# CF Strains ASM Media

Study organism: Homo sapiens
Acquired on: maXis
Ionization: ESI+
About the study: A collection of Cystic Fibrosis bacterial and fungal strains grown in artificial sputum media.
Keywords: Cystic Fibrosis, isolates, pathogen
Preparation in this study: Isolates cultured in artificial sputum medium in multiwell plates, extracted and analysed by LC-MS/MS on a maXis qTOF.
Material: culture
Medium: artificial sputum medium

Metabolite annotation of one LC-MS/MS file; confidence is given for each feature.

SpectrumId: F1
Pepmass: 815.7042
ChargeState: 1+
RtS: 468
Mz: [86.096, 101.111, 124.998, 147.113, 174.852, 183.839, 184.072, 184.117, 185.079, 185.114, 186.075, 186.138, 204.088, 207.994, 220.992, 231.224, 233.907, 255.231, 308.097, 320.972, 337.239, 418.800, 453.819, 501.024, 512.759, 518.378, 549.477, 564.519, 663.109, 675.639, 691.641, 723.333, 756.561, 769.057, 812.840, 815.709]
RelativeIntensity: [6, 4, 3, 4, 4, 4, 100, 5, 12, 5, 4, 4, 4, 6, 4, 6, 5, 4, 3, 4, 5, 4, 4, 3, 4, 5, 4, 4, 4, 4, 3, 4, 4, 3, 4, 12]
Fragments are those of a sphingomyelin. Mass fits SM 42:1;O2, C47H95N2O6P, as [M+H]+.
Annotated peaks: m/z 815.709 precursor; m/z 255.231 C16H31O2+; m/z 184.072 C5H15NO4P+; m/z 86.096 C5H12N+

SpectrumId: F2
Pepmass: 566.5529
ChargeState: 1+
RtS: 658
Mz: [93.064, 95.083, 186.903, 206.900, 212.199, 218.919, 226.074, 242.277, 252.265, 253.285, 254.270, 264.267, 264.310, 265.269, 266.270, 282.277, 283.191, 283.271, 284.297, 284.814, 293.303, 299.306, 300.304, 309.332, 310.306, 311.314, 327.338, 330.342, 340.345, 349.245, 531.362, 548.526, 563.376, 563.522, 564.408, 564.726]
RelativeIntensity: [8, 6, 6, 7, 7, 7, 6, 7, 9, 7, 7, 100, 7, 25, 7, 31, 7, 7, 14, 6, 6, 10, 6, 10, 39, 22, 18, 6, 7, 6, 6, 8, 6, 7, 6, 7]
Lipid: Cer 18:1;O2/18:0 (C36H71NO3, [M+H]+). Double-bond positions are not determined.
Annotated peaks: m/z 282.277 C18H36NO+; m/z 264.267 C18H34N+

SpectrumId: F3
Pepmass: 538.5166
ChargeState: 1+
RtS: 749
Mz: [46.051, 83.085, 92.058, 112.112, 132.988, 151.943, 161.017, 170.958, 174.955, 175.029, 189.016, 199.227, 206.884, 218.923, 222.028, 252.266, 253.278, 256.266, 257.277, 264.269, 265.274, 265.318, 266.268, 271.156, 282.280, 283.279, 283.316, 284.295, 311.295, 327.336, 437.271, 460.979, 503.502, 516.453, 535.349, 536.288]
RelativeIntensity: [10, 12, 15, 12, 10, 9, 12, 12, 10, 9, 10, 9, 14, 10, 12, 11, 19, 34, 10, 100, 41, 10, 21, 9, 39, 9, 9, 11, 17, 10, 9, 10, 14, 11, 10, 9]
ceramide; Cer 18:1;O2/16:0; C34H67NO3; [M+H]+.
Annotated peaks: m/z 311.295 C20H39O2+; m/z 284.295 C18H38NO+; m/z 282.280 C18H36NO+; m/z 264.269 C18H34N+; m/z 256.266 C16H34NO+; m/z 112.112 C7H14N+; m/z 83.085 C6H11+
